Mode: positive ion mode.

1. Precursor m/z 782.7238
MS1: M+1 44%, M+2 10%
[{82.900, 3}, {85.101, 7} "C6H13+", {102.128, 100}, {119.055, 5}, {184.073, 10}, {406.249, 4}, {597.573, 5}, {599.498, 8}, {603.557, 4}, {723.497, 13}, {728.969, 4}]
Call: Composition C48H96NO6+; not identified further. Confidence 0.95. It comes off at 9.6 min. Collision energy 23.

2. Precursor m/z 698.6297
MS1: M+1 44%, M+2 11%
[{81.070, 4}, {102.128, 15}, {221.085, 4}, {239.095, 4}, {295.104, 4}, {369.121, 7}, {397.331, 35} "C24H45O4+", {425.362, 36} "C26H49O4+", {453.393, 34} "C28H53O4+", {481.425, 45} "C30H57O4+", {509.456, 100} "C32H61O4+", {510.458, 2}, {537.488, 67} "C34H65O4+"]
Call: Composition C42H84NO6+; not identified further. Likely class: Glycerolipids. Confidence 0.99. It comes off at 9.6 min. Collision energy 23.

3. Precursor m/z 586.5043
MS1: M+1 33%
[{64.031, 11} "C5H4+•", {68.071, 13}, {77.870, 12}, {89.060, 25}, {133.086, 20}, {172.013, 10}, {177.113, 13}, {202.089, 18}, {364.882, 11}, {369.299, 15} "C22H41O4+", {397.331, 100} "C24H45O4+", {425.362, 80} "C26H49O4+", {513.448, 9}, {569.426, 15}, {571.862, 10}]
Call: Best ion formula, uncertain: C34H68NO6+. It comes off at 9.8 min. Collision energy 23.

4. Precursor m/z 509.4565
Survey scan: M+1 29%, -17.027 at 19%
[{57.070, 4} "C4H9+", {71.085, 1} "C5H11+", {81.070, 5} "C6H9+", {83.086, 1} "C6H11+", {85.101, 2} "C6H13+", {95.086, 3} "C7H11+", {99.080, 2} "C6H11O+", {109.101, 2} "C8H13+", {123.116, 1} "C9H15+", {127.112, 2} "C8H15O+", {155.143, 2} "C10H19O+", {201.885, 1}, {202.066, 2}, {239.237, 2} "C16H31O+", {246.759, 1}, {267.268, 2} "C18H35O+", {340.223, 1}, {407.911, 1}, {509.456, 100} "C32H61O4+ (precursor)"]
Call: Composition C32H61O4+; not identified further. Likely class: Glycerolipids. May be an in-source fragment. Confidence 0.99. It comes off at 9.9 min. Collision energy 23.

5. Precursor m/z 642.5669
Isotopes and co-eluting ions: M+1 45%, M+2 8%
[{102.128, 41}, {191.107, 20} "C12H15O2+", {331.869, 11}, {397.331, 37} "C24H45O4+", {425.361, 54} "C26H49O4+", {453.394, 100} "C28H53O4+", {481.425, 77} "C30H57O4+", {617.877, 12}]
Call: Composition C38H76NO6+; not identified further. Likely class: Glycerolipids. Confidence 1.00. It comes off at 9.9 min. Collision energy 23.

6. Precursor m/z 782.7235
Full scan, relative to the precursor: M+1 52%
[{85.101, 8} "C6H13+", {102.128, 100}, {148.968, 2}, {173.793, 3}, {184.074, 4}, {195.230, 2}, {630.459, 3}, {723.497, 8}, {752.328, 3}]
Call: Composition C48H96NO6+; not identified further. Confidence 0.95. It comes off at 9.9 min. Collision energy 23.

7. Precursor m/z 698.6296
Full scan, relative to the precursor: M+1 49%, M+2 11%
[{85.101, 11} "C6H13+", {102.127, 42}, {148.808, 8}, {186.806, 8}, {221.085, 18}, {225.043, 11}, {239.094, 20}, {295.103, 20}, {369.121, 25}, {387.134, 8}, {397.331, 37} "C24H45O4+", {413.687, 8}, {425.362, 34} "C26H49O4+", {453.394, 27} "C28H53O4+", {481.425, 34} "C30H57O4+", {509.457, 100} "C32H61O4+", {537.487, 74} "C34H65O4+"]
Call: Composition C42H84NO6+; not identified further. Likely class: Glycerolipids. Confidence 0.99. It comes off at 10.0 min. Collision energy 23.

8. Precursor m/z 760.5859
[{167.055, 3}, {184.073, 100} "C5H15NO4P+", {221.085, 5}, {227.039, 4}, {239.095, 5}, {281.052, 7}, {282.052, 4}, {283.049, 4}, {299.061, 21}, {300.063, 8}, {301.059, 15}, {355.071, 7}, {356.071, 4}, {357.068, 8}, {359.029, 6}, {360.028, 3}, {361.028, 5}, {416.038, 5}, {417.036, 9}, {429.089, 8}, {430.091, 10}, {431.089, 8}, {503.106, 5}, {504.109, 5}, {505.106, 14}, {506.107, 4}, {675.298, 3}, {760.583, 25} "C42H83NO8P+ (precursor)"]
Call: Ion C42H83NO8P+, likely [M+H]+ of C42H82NO8P; structure open. Likely class: Glycerophospholipids. Confidence 0.93. It comes off at 10.0 min. Collision energy 23.

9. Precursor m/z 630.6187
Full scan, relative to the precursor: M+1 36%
[{85.033, 2}, {89.060, 5}, {133.086, 6}, {177.112, 3}, {390.373, 4} "C26H48NO+", {593.542, 2}, {612.607, 48} "C42H78NO+", {630.618, 100} "C42H80NO2+ (precursor)"]
Call: Composition C42H80NO2+; not identified further. Confidence 0.99. It comes off at 10.2 min. Collision energy 23.

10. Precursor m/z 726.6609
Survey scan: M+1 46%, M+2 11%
[{96.111, 15}, {102.128, 97}, {266.216, 13}, {363.289, 17} "C23H39O3+", {425.362, 66} "C26H49O4+", {453.394, 28} "C28H53O4+", {481.425, 31} "C30H57O4+", {509.456, 60} "C32H61O4+", {537.488, 100} "C34H65O4+", {565.518, 55} "C36H69O4+", {629.256, 13}, {648.371, 16}]
Call: Composition C44H88NO6+; not identified further. Likely class: Glycerolipids. Confidence 0.99. It comes off at 10.3 min. Collision energy 23.

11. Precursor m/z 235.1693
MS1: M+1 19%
[{124.032, 1}, {135.080, 1} "C9H11O+", {137.908, 1}, {176.135, 1}, {179.106, 2} "C11H15O2+", {235.169, 100} "C15H23O2+ (precursor)"]
Call: Composition C15H23O2+; not identified further. Confidence 0.95. It comes off at 10.3 min. Collision energy 23.

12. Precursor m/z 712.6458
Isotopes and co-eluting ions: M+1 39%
[{166.204, 29}, {170.852, 38}, {192.025, 35}, {234.848, 31}, {284.866, 32}, {321.838, 29}, {411.348, 39} "C25H47O4+", {439.379, 100} "C27H51O4+", {455.510, 33}, {466.962, 31}, {467.407, 40}, {579.534, 41} "C37H71O4+", {629.037, 32}, {704.509, 36}]
Call: Level 3: TG 40:0 | C43H82O6 | [M+NH4]+. Only the total of carbons and double bonds is known. It comes off at 10.4 min. Collision energy 23.

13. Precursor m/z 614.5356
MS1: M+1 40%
[{102.128, 15}, {119.985, 10}, {133.086, 13}, {146.115, 10}, {150.029, 13}, {150.047, 12}, {183.113, 13}, {357.068, 14}, {369.300, 17} "C22H41O4+", {397.331, 36} "C24H45O4+", {415.256, 16}, {425.362, 100} "C26H49O4+", {453.394, 74} "C28H53O4+"]
Call: Ion C36H72NO6+, likely [M+NH4]+ of C36H68O6; structure open. Likely class: Glycerolipids. Confidence 0.97. It comes off at 10.5 min. Collision energy 23.

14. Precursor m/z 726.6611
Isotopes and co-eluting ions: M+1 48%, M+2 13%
[{102.128, 100}, {176.868, 12}, {202.066, 21}, {267.230, 14}, {335.759, 14}, {377.262, 13}, {425.363, 52} "C26H49O4+", {453.395, 32}, {473.784, 13}, {481.425, 27} "C30H57O4+", {509.457, 47} "C32H61O4+", {537.486, 92} "C34H65O4+", {565.519, 43} "C36H69O4+"]
Call: Composition C44H88NO6+; not identified further. Likely class: Glycerolipids. Confidence 0.99. It comes off at 10.6 min. Collision energy 23.

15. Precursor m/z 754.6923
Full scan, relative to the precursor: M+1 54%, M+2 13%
[{101.000, 5}, {102.128, 31}, {151.859, 5}, {184.072, 4}, {202.089, 7}, {269.259, 4}, {273.945, 4}, {453.394, 100} "C28H53O4+", {453.433, 7}, {481.425, 44} "C30H57O4+", {509.457, 69} "C32H61O4+", {537.487, 81} "C34H65O4+", {565.519, 90} "C36H69O4+", {593.550, 49} "C38H73O4+"]
Call: Composition C46H92NO6+; not identified further. Likely class: Glycerolipids. Confidence 0.99. It comes off at 10.8 min. Collision energy 23.

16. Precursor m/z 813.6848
[{115.066, 14}, {125.098, 14}, {157.883, 14}, {180.969, 16}, {184.073, 100} "C5H15NO4P+", {207.999, 32}, {221.012, 18}, {468.785, 14}, {536.677, 17}]
Call: sphingomyelin; SM 42:2;O2; C47H93N2O6P; [M+H]+. Only the total of carbons and double bonds is known. It comes off at 10.8 min. Collision energy 23.

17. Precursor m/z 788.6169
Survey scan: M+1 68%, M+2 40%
[{85.058, 6}, {148.876, 7}, {184.073, 100} "C5H15NO4P+", {357.247, 7}, {556.504, 8}, {603.533, 8} "C39H71O4+", {788.613, 26} "C44H87NO8P+ (precursor)"]
Call: Fragments are those of a phosphatidylcholine. Mass fits PC 36:1, C44H86NO8P, as [M+H]+. Only the total of carbons and double bonds is known. It comes off at 10.8 min. Collision energy 23.

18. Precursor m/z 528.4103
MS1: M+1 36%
[{82.973, 26}, {89.060, 80} "C4H9O2+", {106.886, 25}, {133.086, 100} "C6H13O3+", {149.128, 26}, {177.112, 36} "C8H17O4+", {183.008, 25}, {229.216, 32} "C14H29O2+", {250.078, 26}, {259.182, 26}, {266.176, 47} "C15H24NO3+", {511.385, 61} "C26H55O9+", {525.675, 26}]
Call: Composition C26H58NO9+; not identified further. Likely class: Organooxygen compounds. Confidence 0.98. It comes off at 10.9 min. Collision energy 23.

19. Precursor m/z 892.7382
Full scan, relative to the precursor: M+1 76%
[{102.973, 4}, {394.316, 5} "C20H44NO6+", {552.856, 6}, {590.679, 6}, {595.471, 49} "C39H63O4+", {597.488, 100} "C39H65O4+", {665.116, 5}, {696.821, 6}, {715.516, 6}, {868.371, 6}]
Call: triacylglycerol; TG 54:8; C57H94O6; [M+NH4]+. Sum composition; the individual chains are not resolved. It comes off at 10.9 min. Collision energy 23.

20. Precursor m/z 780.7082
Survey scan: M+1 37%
[{120.125, 6}, {123.116, 8} "C9H15+", {163.871, 7}, {184.073, 36}, {249.932, 7}, {481.426, 26} "C30H57O4+", {493.425, 27} "C31H57O4+", {495.439, 84} "C31H59O4+", {507.441, 61} "C32H59O4+", {509.454, 38}, {521.457, 27} "C33H61O4+", {530.733, 8}, {535.472, 100} "C34H63O4+", {537.487, 18} "C34H65O4+", {549.490, 9}, {563.503, 70} "C36H67O4+", {577.519, 21} "C37H69O4+", {603.955, 7}]
Call: triacylglycerol; TG 45:1; C48H90O6; [M+NH4]+. Sum composition; the individual chains are not resolved. It comes off at 11.1 min. Collision energy 23.

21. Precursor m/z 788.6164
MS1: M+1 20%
[{93.902, 10}, {123.001, 10}, {129.124, 9}, {151.017, 10}, {184.073, 100} "C5H15NO4P+", {189.245, 10}, {252.901, 9}, {491.373, 10}, {599.505, 14}, {788.625, 15} "C44H87NO8P+ (precursor)"]
Call: PC 36:1, C44H86NO8P, [M+H]+; phosphatidylcholine by its class-specific fragments. It comes off at 11.2 min. Collision energy 23.

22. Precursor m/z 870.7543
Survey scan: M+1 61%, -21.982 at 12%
[{172.858, 3}, {201.082, 4}, {235.204, 4}, {251.793, 4}, {261.222, 9} "C18H29O+", {263.237, 6} "C18H31O+", {330.127, 4}, {408.687, 4}, {573.487, 91} "C37H65O4+", {574.490, 5}, {575.503, 94} "C37H67O4+", {597.487, 100} "C39H65O4+", {599.501, 14}, {853.734, 6}]
Call: triacylglycerol; TG 52:5; C55H96O6; [M+NH4]+. It comes off at 11.4 min. Collision energy 23.

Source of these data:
Species: Homo sapiens
Acquired on: Thermo Orbitrap Exploris 240
Preparation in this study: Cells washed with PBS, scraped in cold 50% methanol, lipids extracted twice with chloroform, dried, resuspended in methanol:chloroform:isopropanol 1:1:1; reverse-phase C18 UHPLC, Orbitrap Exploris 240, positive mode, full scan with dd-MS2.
Time: 24 hours post infection
Treatment: mock infection
Material: cultured fibroblast cells
Strain: HFF-hTERT fibroblasts
Sample metadata: infection status: Uninfected
Study: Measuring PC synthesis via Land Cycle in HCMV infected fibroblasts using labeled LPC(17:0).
